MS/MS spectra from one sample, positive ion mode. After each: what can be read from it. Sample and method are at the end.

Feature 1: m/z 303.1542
m/z=84.0808 intensity=46 label=C5H10N+
m/z=123.0916 intensity=109 label=C7H11N2+
m/z=158.0812 intensity=26 label=C7H12NO3+
m/z=213.1233 intensity=645 label=C10H17N2O3+ (loss of C3H6O3)
m/z=214.1269 intensity=26
m/z=243.1703 intensity=39
m/z=303.1545 intensity=999 label=precursor
What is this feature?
Ion C13H23N2O6+, likely [M+H]+ of C13H22N2O6; structure open. Estimated probability 0.73. Elutes at 17 s.
Ranked candidates for C13H22N2O6 [M+H]+: 16% Palythinol, COC1=C(NC(C)CO)CC(O)(CO)CC1=NCC(=O)O; 6% COC1=C(NCCO)CC(O)(CO)CC1=[N+](C)CC(=O)[O-]; 78% other

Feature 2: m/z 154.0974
m/z=95.0603 intensity=999 label=C5H7N2+ (loss of C2H5NO)
m/z=112.0869 intensity=298 label=C5H10N3+ (loss of C2H2O)
m/z=131.0189 intensity=112
m/z=136.0869 intensity=184 label=C7H10N3+ (loss of H2O)
m/z=137.0709 intensity=54 label=C7H9N2O+ (loss of NH3)
m/z=154.0973 intensity=322 label=precursor
Identity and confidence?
Neutral formula C7H11N3O ([M+H]+); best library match N-Acetylhistamine, SMILES CC(=O)NCCc1c[nH]cn1. Elutes at 18 s.

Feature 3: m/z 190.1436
m/z=60.0812 intensity=110 label=C3H10N+
m/z=84.0809 intensity=51 label=C5H10N+
m/z=85.0649 intensity=132 label=C5H9O+
m/z=87.0441 intensity=98 label=C4H7O2+
m/z=95.0603 intensity=22
m/z=98.0964 intensity=25 label=C6H12N+ (loss of C3H8O3)
m/z=101.0597 intensity=43 label=C5H9O2+ (loss of C4H11NO)
m/z=104.0707 intensity=21 label=C4H10NO2+ (loss of C5H10O)
m/z=112.0758 intensity=31 label=C6H10NO+ (loss of C3H10O2)
m/z=126.0913 intensity=100 label=C7H12NO+ (loss of C2H8O2)
m/z=128.0707 intensity=21 label=C6H10NO2+ (loss of C3H10O)
m/z=130.0862 intensity=88 label=C6H12NO2+ (loss of C3H8O)
m/z=144.1018 intensity=95 label=C7H14NO2+ (loss of C2H6O)
m/z=144.1132 intensity=21
m/z=144.1383 intensity=160 label=C8H18NO+ (loss of CH2O2)
m/z=154.0862 intensity=43
m/z=172.0964 intensity=38
m/z=190.1437 intensity=999 label=precursor
Best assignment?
Ion formula C9H20NO3+; adduct and structure open. Estimated probability 0.99. Elutes at 20 s.

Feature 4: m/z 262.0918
m/z=72.0811 intensity=261 label=C4H10N+
m/z=81.0336 intensity=543 label=C5H5O+
m/z=84.0445 intensity=379 label=C4H6NO+
m/z=84.0808 intensity=792 label=C5H10N+
m/z=85.0285 intensity=294 label=C4H5O2+
m/z=97.0284 intensity=726 label=C5H5O2+
m/z=130.0499 intensity=231 label=C5H8NO3+
m/z=130.0862 intensity=406 label=C6H12NO2+
m/z=131.0580 intensity=330
m/z=162.0546 intensity=223 label=C9H8NO2+
m/z=180.0655 intensity=999 label=C9H10NO3+ (loss of CH6O4)
m/z=182.0929 intensity=214
m/z=216.0875 intensity=379 label=C9H14NO5+ (loss of CH2O2)
m/z=216.1228 intensity=423
m/z=226.0711 intensity=478 label=C10H12NO5+ (loss of 2 H2O)
m/z=244.0823 intensity=332 label=C10H14NO6+ (loss of H2O)
m/z=244.1181 intensity=381
m/z=262.0919 intensity=338 label=precursor
Annotation?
Ion formula C10H16NO7+; adduct and structure open. Estimated probability 0.94. Elutes at 20 s.

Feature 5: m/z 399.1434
m/z=56.0499 intensity=99
m/z=70.0654 intensity=140
m/z=84.0808 intensity=335
m/z=97.0285 intensity=679 label=C5H5O2+
m/z=102.0549 intensity=413 label=C4H8NO2+
m/z=110.0714 intensity=112
m/z=130.0864 intensity=101
m/z=136.0618 intensity=918 label=C5H6N5+ protonated adenine
m/z=156.0770 intensity=88
m/z=250.0934 intensity=999 label=C10H12N5O3+
m/z=298.0950 intensity=178
What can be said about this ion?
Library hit: S-adenosyl-L-methionine; C15H22N6O5S; [M+H]+; C[S+](CCC(N)C(=O)[O-])CC1OC(n2cnc3c(N)ncnc32)C(O)C1O. Elutes at 20 s.

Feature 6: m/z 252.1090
m/z=84.0809 intensity=161
m/z=99.0440 intensity=50 label=C5H7O2+
m/z=117.0546 intensity=121 label=C5H9O3+
m/z=136.0618 intensity=999 label=C5H6N5+
m/z=137.0458 intensity=44
What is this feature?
Tentative: Deoxyadenosine (C10H13N5O3, [M+H]+), c12ncn(C3CC(O)C(CO)O3)c1ncnc2N, or a close isomer. Elutes at 22 s.

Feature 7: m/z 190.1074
m/z=60.0812 intensity=254 label=C3H10N+
m/z=84.0809 intensity=196 label=C5H10N+
m/z=85.0649 intensity=272 label=C5H9O+
m/z=86.0600 intensity=75 label=C4H8NO+
m/z=86.0965 intensity=80 label=C5H12N+
m/z=87.0441 intensity=269 label=C4H7O2+
m/z=88.0395 intensity=144 label=C3H6NO2+
m/z=98.0966 intensity=121 label=C6H12N+ (loss of C2H4O4)
m/z=100.0757 intensity=64 label=C5H10NO+ (loss of C3H6O3)
m/z=101.0598 intensity=74 label=C5H9O2+ (loss of C3H7NO2)
m/z=114.0913 intensity=65 label=C6H12NO+ (loss of C2H4O3)
m/z=126.0914 intensity=271 label=C7H12NO+ (loss of CH2O2 + H2O)
m/z=130.0863 intensity=287 label=C6H12NO2+ (loss of C2H4O2)
m/z=144.1020 intensity=999 label=C7H14NO2+ (loss of CH2O2)
m/z=144.1383 intensity=459
m/z=154.0862 intensity=95 label=C8H12NO2+ (loss of 2 H2O)
m/z=172.0968 intensity=72 label=C8H14NO3+ (loss of H2O)
m/z=190.1076 intensity=394 label=precursor
Best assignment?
Ion formula C8H16NO4+; adduct and structure open. Estimated probability 1.00. Elutes at 24 s.

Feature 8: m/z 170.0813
m/z=70.0654 intensity=50 label=C4H8N+
m/z=84.0445 intensity=266 label=C4H6NO+ (loss of C4H6O2)
m/z=84.0810 intensity=82 label=C5H10N+ (loss of C3H2O3)
m/z=96.0809 intensity=101 label=C6H10N+ (loss of C2H2O3)
m/z=100.0758 intensity=106 label=C5H10NO+ (loss of C3H2O2)
m/z=109.0760 intensity=58
m/z=110.0602 intensity=119 label=C6H8NO+ (loss of C2H4O2)
m/z=114.0548 intensity=47 label=C5H8NO2+ (loss of C3H4O)
m/z=124.0756 intensity=172 label=C7H10NO+ (loss of CH2O2)
m/z=124.1122 intensity=57
m/z=125.0710 intensity=74
m/z=126.0549 intensity=144 label=C6H8NO2+ (loss of C2H4O)
m/z=128.0704 intensity=68 label=C6H10NO2+ (loss of C2H2O)
m/z=134.0600 intensity=90 label=C8H8NO+ (loss of 2 H2O)
m/z=142.0867 intensity=79 label=C7H12NO2+ (loss of CO)
m/z=151.0867 intensity=50
m/z=152.0707 intensity=511 label=C8H10NO2+ (loss of H2O)
m/z=170.0810 intensity=999 label=precursor
Which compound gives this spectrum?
Ion formula C8H12NO3+; adduct and structure open. Estimated probability 1.00. Elutes at 25 s.

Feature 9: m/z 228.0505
m/z=70.0656 intensity=283
m/z=74.0238 intensity=155 label=C2H4NO2+
m/z=84.0445 intensity=528 label=C4H6NO+
m/z=84.0809 intensity=164
m/z=86.0965 intensity=327
m/z=96.0445 intensity=206 label=C5H6NO+
m/z=97.0651 intensity=138 label=C6H9O+
m/z=111.0439 intensity=202 label=C6H7O2+
m/z=126.0552 intensity=204 label=C6H8NO2+
m/z=132.0767 intensity=332
m/z=138.0549 intensity=371 label=C7H8NO2+ (loss of C2H2O4)
m/z=139.0390 intensity=999 label=C7H7O3+ (loss of C2H3NO3)
m/z=154.0499 intensity=610 label=C7H8NO3+ (loss of C2H2O3)
m/z=168.0289 intensity=157 label=C7H6NO4+ (loss of C2H4O2)
m/z=182.0450 intensity=486 label=C8H8NO4+ (loss of CH2O2)
m/z=183.1129 intensity=312
m/z=200.0558 intensity=186 label=C8H10NO5+ (loss of CO)
m/z=228.0509 intensity=762 label=precursor
What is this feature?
Ion formula C9H10NO6+; adduct and structure open. Estimated probability 0.99. Elutes at 33 s.

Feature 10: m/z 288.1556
m/z=70.0654 intensity=236 label=C4H8N+
m/z=72.0811 intensity=100 label=C4H10N+
m/z=84.0809 intensity=345 label=C5H10N+
m/z=86.0966 intensity=95 label=C5H12N+
m/z=87.0438 intensity=81 label=C4H7O2+
m/z=100.0757 intensity=86 label=C5H10NO+
m/z=110.0602 intensity=67 label=C6H8NO+
m/z=114.0659 intensity=67 label=C4H8N3O+
m/z=116.0704 intensity=82 label=C5H10NO2+
m/z=126.0549 intensity=96 label=C6H8NO2+
m/z=127.0381 intensity=71 label=C6H7O3+
m/z=130.0857 intensity=74 label=C6H12NO2+
m/z=141.0653 intensity=144 label=C6H9N2O2+
m/z=144.1022 intensity=137 label=C7H14NO2+
m/z=175.1199 intensity=103
m/z=256.1298 intensity=532 label=C11H18N3O4+ (loss of CH4O)
m/z=271.1429 intensity=68
m/z=288.1558 intensity=999 label=precursor
What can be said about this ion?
Ion formula C12H22N3O5+; adduct and structure open. Estimated probability 0.99. Elutes at 36 s.

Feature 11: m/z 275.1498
m/z=69.0451 intensity=74 label=C3H5N2+
m/z=70.0657 intensity=51 label=C4H8N+
m/z=72.0811 intensity=53 label=C4H10N+
m/z=84.0808 intensity=259 label=C5H10N+
m/z=107.0493 intensity=93 label=C7H7O+
m/z=109.0760 intensity=67 label=C6H9N2+
m/z=110.0600 intensity=69 label=C6H8NO+
m/z=110.0712 intensity=342 label=C5H8N3+
m/z=116.0706 intensity=48 label=C5H10NO2+
m/z=126.0913 intensity=75 label=C7H12NO+
m/z=127.0979 intensity=338 label=C5H11N4+
m/z=130.0860 intensity=64 label=C6H12NO2+
m/z=215.0823 intensity=159 label=C12H11N2O2+ (loss of C2H8N2)
m/z=215.1183 intensity=495 label=C13H15N2O+ (loss of CH4N2O)
m/z=216.0661 intensity=81
m/z=229.1552 intensity=82
m/z=257.1392 intensity=754 label=C14H17N4O+ (loss of H2O)
m/z=275.1501 intensity=999 label=precursor
What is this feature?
Ion formula C14H19N4O2+; adduct and structure open. Estimated probability 0.97. Elutes at 40 s.

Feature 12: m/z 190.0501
m/z=84.0808 intensity=93
m/z=86.0604 intensity=56
m/z=86.0966 intensity=67
m/z=105.0702 intensity=44
m/z=111.0920 intensity=84
m/z=127.1481 intensity=43
m/z=130.1223 intensity=83
m/z=144.0445 intensity=79 label=C9H6NO+ (loss of CH2O2)
m/z=146.0589 intensity=42
m/z=155.0814 intensity=174
m/z=156.0893 intensity=244
m/z=162.0552 intensity=999 label=C9H8NO2+ (loss of CO)
m/z=162.0912 intensity=76
m/z=184.8851 intensity=42
m/z=190.0495 intensity=503 label=precursor
What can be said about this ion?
Ion C10H8NO3+, likely [M+H]+ of C10H7NO3; structure open. Estimated probability 0.91. Elutes at 41 s.
Ranked candidates for C10H7NO3 [M+H]+: 23% Kynurenic acid, O=C(O)c1cc(=O)c2ccccc2[nH]1; 12% 8-hydroxy-2-quinolinecarboxylic acid, O=C(O)c1ccc2cccc(O)c2n1; 65% other

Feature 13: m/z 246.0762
m/z=70.0654 intensity=134
m/z=72.0811 intensity=78
m/z=81.0339 intensity=64 label=C5H5O+
m/z=84.0809 intensity=112
m/z=86.0965 intensity=237
m/z=87.0442 intensity=402 label=C4H7O2+
m/z=121.0647 intensity=254 label=C8H9O+
m/z=126.0544 intensity=61 label=C6H8NO2+
m/z=132.0443 intensity=95 label=C8H6NO+
m/z=160.0396 intensity=619 label=C9H6NO2+ (loss of C4H6O2)
m/z=166.0864 intensity=67
m/z=200.1280 intensity=129
m/z=246.0754 intensity=999 label=precursor
Which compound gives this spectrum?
Best ion formula, uncertain: C13H12NO4+. Another ion of the same compound would help confirm this. Estimated probability 0.57. Elutes at 42 s.

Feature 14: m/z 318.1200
m/z=84.0444 intensity=298 label=C4H6NO+
m/z=86.0964 intensity=59 label=C5H12N+
m/z=98.0599 intensity=83 label=C5H8NO+
m/z=108.0442 intensity=112 label=C6H6NO+
m/z=126.0548 intensity=999 label=C6H8NO2+
m/z=138.0548 intensity=108 label=C7H8NO2+
m/z=142.8706 intensity=50
m/z=168.0652 intensity=408 label=C8H10NO3+
m/z=196.9100 intensity=58
Annotation?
Ion formula C13H20NO8+; adduct and structure open. Estimated probability 1.00. Elutes at 49 s.

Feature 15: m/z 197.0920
m/z=87.0441 intensity=151 label=C4H7O2+
m/z=134.0959 intensity=68
m/z=136.0757 intensity=999 label=C8H10NO+ (loss of CH3NO2)
m/z=151.0867 intensity=409 label=C8H11N2O+ (loss of CH2O2)
m/z=154.0861 intensity=156 label=C8H12NO2+ (loss of HNCO)
m/z=162.0544 intensity=138 label=C9H8NO2+ (loss of H2O + NH3)
m/z=179.0818 intensity=324 label=C9H11N2O2+ (loss of H2O)
m/z=179.1178 intensity=247
m/z=197.0926 intensity=608 label=precursor
What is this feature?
Ion formula C9H13N2O3+; adduct and structure open. Estimated probability 1.00. Elutes at 54 s.

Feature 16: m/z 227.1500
m/z=69.0703 intensity=89 label=C5H9+
m/z=86.0964 intensity=282 label=C5H12N+
m/z=105.0697 intensity=72 label=C8H9+
m/z=125.0821 intensity=93 label=C5H9N4+
m/z=140.0711 intensity=62 label=C7H10NO2+ (loss of C3H9N3)
m/z=179.0884 intensity=61
m/z=181.1449 intensity=934 label=C9H17N4+ (loss of CH2O2)
m/z=210.0759 intensity=887
m/z=227.1506 intensity=999 label=precursor
Identity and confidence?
Ion C10H19N4O2+, likely [M+H]+ of C10H18N4O2; structure open. Estimated probability 0.97. Elutes at 82 s.
Ranked candidates for C10H18N4O2 [M+H]+: 32% CC(C)CC(NCc1cn(C)nn1)C(=O)O; 3% CC(C)CC(NCc1ncnn1C)C(=O)O; 65% other

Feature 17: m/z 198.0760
m/z=90.8864 intensity=42
m/z=109.9532 intensity=48
m/z=110.8777 intensity=47
m/z=138.0546 intensity=358 label=C7H8NO2+ (loss of C2H4O2)
m/z=156.0655 intensity=186 label=C7H10NO3+ (loss of C2H2O)
m/z=159.9287 intensity=46
m/z=174.9850 intensity=70
m/z=184.0604 intensity=999 label=C8H10NO4+ (loss of CH2)
m/z=198.0754 intensity=203 label=precursor
What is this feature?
Ion C9H12NO4+, likely [M+H]+ of C9H11NO4; structure open. Estimated probability 0.99. Elutes at 82 s.
Ranked candidates for C9H11NO4 [M+H]+: 12% methyl 3,4-dimethoxypyridine-2-carboxylate, COC(=O)c1nccc(OC)c1OC; 3% methyl 5,6-dimethoxypyridine-2-carboxylate, COC(=O)c1ccc(OC)c(OC)n1; 85% other

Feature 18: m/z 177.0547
m/z=51.0552 intensity=48
m/z=93.0691 intensity=59 label=C7H9+ (loss of C3O3)
m/z=119.0486 intensity=63 label=C8H7O+ (loss of C2H2O2)
m/z=121.0282 intensity=425 label=C7H5O2+ (loss of C3H4O)
m/z=121.0636 intensity=58
m/z=149.0128 intensity=70
m/z=149.0595 intensity=272 label=C9H9O2+ (loss of CO)
m/z=177.0543 intensity=999 label=precursor
Which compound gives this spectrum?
Ion formula C10H9O3+; adduct and structure open. Estimated probability 1.00. Elutes at 90 s.
Ranked candidates for C10H10O4 [M+H-H2O]+: 16% 4-(4-hydroxyphenyl)-4-oxobutanoic acid, O=C(O)CCC(=O)c1ccc(O)cc1; 84% other

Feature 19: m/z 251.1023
m/z=65.0847 intensity=35
m/z=90.0969 intensity=40
m/z=104.8479 intensity=41
m/z=147.9473 intensity=38
m/z=163.0864 intensity=75 label=C9H11N2O+ (loss of C3H4O3)
m/z=203.0810 intensity=42 label=C11H11N2O2+ (loss of CH4O2)
m/z=205.0971 intensity=57 label=C11H13N2O2+ (loss of CH2O2)
m/z=207.0762 intensity=401 label=C10H11N2O3+ (loss of C2H4O)
m/z=233.0921 intensity=614 label=C12H13N2O3+ (loss of H2O)
m/z=251.1026 intensity=999 label=precursor
What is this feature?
Ion formula C12H15N2O4+; adduct and structure open. Estimated probability 0.99. Elutes at 95 s.

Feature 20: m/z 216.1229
m/z=85.0649 intensity=19 label=C5H9O+
m/z=86.0968 intensity=26 label=C5H12N+
m/z=87.0441 intensity=461 label=C4H7O2+
m/z=88.0393 intensity=231 label=C3H6NO2+
m/z=95.0491 intensity=30 label=C6H7O+
m/z=104.0709 intensity=24 label=C4H10NO2+
m/z=114.0550 intensity=155 label=C5H8NO2+
m/z=124.0757 intensity=119 label=C7H10NO+ (loss of C3H8O3)
m/z=130.0498 intensity=120 label=C5H8NO3+ (loss of C5H10O)
m/z=142.0865 intensity=104 label=C7H12NO2+ (loss of C3H6O2)
m/z=144.0810 intensity=168 label=C10H10N+ (loss of H8O4)
m/z=184.0967 intensity=103 label=C9H14NO3+ (loss of CH4O)
m/z=198.1127 intensity=86 label=C10H16NO3+ (loss of H2O)
m/z=216.1232 intensity=999 label=precursor
What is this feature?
Ion formula C10H18NO4+; adduct and structure open. Estimated probability 0.97. Elutes at 100 s.

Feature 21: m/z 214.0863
m/z=70.0654 intensity=40
m/z=84.9597 intensity=93
m/z=154.0650 intensity=470 label=C11H8N+ (loss of C2H4O2)
m/z=158.9275 intensity=52
m/z=168.0808 intensity=999 label=C12H10N+ (loss of CH2O2)
m/z=169.0759 intensity=154
m/z=170.0961 intensity=74 label=C12H12N+ (loss of CO2)
m/z=172.0755 intensity=60 label=C11H10NO+ (loss of C2H2O)
m/z=176.9380 intensity=48
m/z=196.0752 intensity=60 label=C13H10NO+ (loss of H2O)
m/z=204.9320 intensity=49
m/z=214.0857 intensity=175 label=precursor
Annotation?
Ion C13H12NO2+, likely [M+H]+ of C13H11NO2; structure open. Estimated probability 0.72. Elutes at 114 s.

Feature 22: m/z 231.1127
m/z=72.0808 intensity=65 label=C4H10N+
m/z=86.0964 intensity=42
m/z=158.0963 intensity=167 label=C11H12N+ (loss of C2H3NO2)
m/z=188.0704 intensity=49 label=C11H10NO2+ (loss of C2H5N)
m/z=214.0862 intensity=999 label=C13H12NO2+ (loss of NH3)
m/z=231.1128 intensity=801 label=precursor
Which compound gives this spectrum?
Ion C13H15N2O2+, likely [M+H]+ of C13H14N2O2; structure open. Estimated probability 0.95. Elutes at 126 s.

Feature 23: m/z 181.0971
m/z=81.0823 intensity=34
m/z=84.0809 intensity=39 label=C5H10N+ (loss of C4H3NO2)
m/z=91.9123 intensity=47
m/z=108.0809 intensity=70 label=C7H10N+ (loss of C2H3NO2)
m/z=109.0525 intensity=44
m/z=109.8874 intensity=37
m/z=135.0818 intensity=56
m/z=135.0915 intensity=422 label=C8H11N2+ (loss of CH2O2)
m/z=136.0757 intensity=180 label=C8H10NO+ (loss of CH3NO)
m/z=163.0867 intensity=474 label=C9H11N2O+ (loss of H2O)
m/z=164.0702 intensity=66 label=C9H10NO2+ (loss of NH3)
m/z=174.1425 intensity=38
m/z=181.0973 intensity=999 label=precursor
What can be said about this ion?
Ion formula C9H13N2O2+; adduct and structure open. Estimated probability 0.99. Elutes at 127 s.

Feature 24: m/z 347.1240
m/z=70.0655 intensity=48 label=C4H8N+
m/z=84.0809 intensity=110 label=C5H10N+
m/z=86.0965 intensity=52 label=C5H12N+
m/z=91.9122 intensity=63
m/z=193.0774 intensity=56
m/z=195.0913 intensity=90 label=C13H11N2+
m/z=211.0865 intensity=403 label=C13H11N2O+
m/z=233.2939 intensity=63
m/z=239.0813 intensity=361 label=C14H11N2O2+
m/z=247.0869 intensity=60 label=C16H11N2O+
m/z=265.0966 intensity=55 label=C16H13N2O2+ (loss of CH6O4)
m/z=293.0921 intensity=206 label=C17H13N2O3+ (loss of 3 H2O)
m/z=301.1180 intensity=438 label=C16H17N2O4+ (loss of CH2O2)
m/z=311.1013 intensity=538 label=C17H15N2O4+ (loss of 2 H2O)
m/z=329.1127 intensity=999 label=C17H17N2O5+ (loss of H2O)
m/z=347.1234 intensity=939 label=precursor
Identity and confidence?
Ion C17H19N2O6+, likely [M+H]+ of C17H18N2O6; structure open. Likely class: Harmala alkaloids. Estimated probability 0.98. Elutes at 130 s.
Ranked candidates for C17H18N2O6 [M+H]+: 13% O=C(O)c1cc2c([nH]c3ccccc32)c(C(O)CC(O)C(O)CO)n1 (in silico); 4% O=C(O)C(O)CC(O)C(O)C(O)c1nccc2c1[nH]c1ccccc12 (in silico); 83% other

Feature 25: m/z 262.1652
m/z=55.0548 intensity=41 label=C4H7+
m/z=70.0654 intensity=80 label=C4H8N+
m/z=81.9129 intensity=53
m/z=84.0811 intensity=72 label=C5H10N+
m/z=107.0507 intensity=48
m/z=116.0706 intensity=815 label=C5H10NO2+
m/z=120.0810 intensity=862 label=C8H10N+
m/z=125.8860 intensity=52
m/z=166.1238 intensity=100
m/z=182.1540 intensity=226 label=C11H20NO+ (loss of CH4O4)
m/z=184.1331 intensity=999 label=C10H18NO2+ (loss of C2H6O3)
m/z=191.1071 intensity=54 label=C12H15O2+ (loss of H9NO3)
m/z=226.1441 intensity=209 label=C12H20NO3+ (loss of 2 H2O)
m/z=244.1537 intensity=68 label=C12H22NO4+ (loss of H2O)
m/z=262.1645 intensity=351 label=precursor
What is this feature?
Ion C12H24NO5+, likely [M+H]+ of C12H23NO5; structure open. Estimated probability 0.97. Elutes at 133 s.

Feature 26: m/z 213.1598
m/z=70.0654 intensity=907 label=C4H8N+
m/z=72.0809 intensity=132 label=C4H10N+
m/z=84.0808 intensity=81 label=C5H10N+
m/z=86.0964 intensity=70 label=C5H12N+
m/z=88.0757 intensity=58 label=C4H10NO+
m/z=110.0716 intensity=40
m/z=116.0705 intensity=198 label=C5H10NO2+ (loss of C6H11N)
m/z=154.0646 intensity=64
m/z=167.1545 intensity=419 label=C10H19N2+ (loss of CH2O2)
m/z=168.0806 intensity=197
m/z=213.1597 intensity=999 label=precursor
Annotation?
Ion formula C11H21N2O2+; adduct and structure open. Likely class: Carboxylic acids and derivatives. Estimated probability 1.00. Elutes at 137 s.

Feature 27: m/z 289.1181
m/z=84.0808 intensity=376 label=C5H10N+
m/z=94.8635 intensity=54
m/z=130.0650 intensity=98 label=C9H8N+
m/z=146.0596 intensity=76 label=C9H8NO+
m/z=170.0969 intensity=561 label=C12H12N+
m/z=180.0804 intensity=119 label=C13H10N+
m/z=188.0698 intensity=93 label=C11H10NO2+
m/z=210.0915 intensity=260 label=C14H12NO+ (loss of CH5NO3)
m/z=216.1021 intensity=999 label=C13H14NO2+ (loss of C2H3NO2)
m/z=226.0864 intensity=100 label=C14H12NO2+ (loss of CH5NO2)
m/z=266.0346 intensity=107
m/z=272.0926 intensity=549 label=C15H14NO4+ (loss of NH3)
m/z=289.1195 intensity=364 label=precursor
Annotation?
Ion formula C15H17N2O4+; adduct and structure open. Estimated probability 0.92. Elutes at 137 s.

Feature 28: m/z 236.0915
m/z=91.9131 intensity=42
m/z=108.0444 intensity=283 label=C6H6NO+
m/z=120.0810 intensity=53 label=C8H10N+
m/z=136.0390 intensity=42 label=C7H6NO2+
m/z=152.1069 intensity=53 label=C9H14NO+ (loss of C3O3)
m/z=208.0971 intensity=999 label=C11H14NO3+ (loss of CO)
m/z=236.0916 intensity=424 label=precursor
Best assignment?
Ion formula C12H14NO4+; adduct and structure open. Estimated probability 0.99. Elutes at 140 s.

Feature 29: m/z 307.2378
m/z=51.9526 intensity=50
m/z=56.9825 intensity=58
m/z=84.0808 intensity=999 label=C5H10N+
m/z=86.0965 intensity=65 label=C5H12N+
m/z=116.0555 intensity=70
m/z=130.0859 intensity=256 label=C6H12NO2+
m/z=131.0858 intensity=73 label=C10H11+
m/z=136.0484 intensity=71
m/z=178.1586 intensity=779 label=C12H20N+
m/z=262.2148 intensity=97
m/z=268.7407 intensity=72
m/z=280.9799 intensity=84
m/z=307.2375 intensity=783 label=precursor
What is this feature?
Ion formula C18H31N2O2+; adduct and structure open. Estimated probability 0.98. Elutes at 153 s.

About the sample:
Sample origin: Mus musculus
Acquired on: Q Exactive
Sample: time: day 48; social defeat: SD; strain: C57BL/6N; latitude and longitude as deposited: 40.10 N, 107.25 W; material: feces; method: C18 reverse phase, positive mode, Q Exactive; setting: chronic disruption of rhythms; treatment: heat-killed Mycobacterium vaccae immunization (vs vehicle)
Project: ONR Primary - Stool
MassIVE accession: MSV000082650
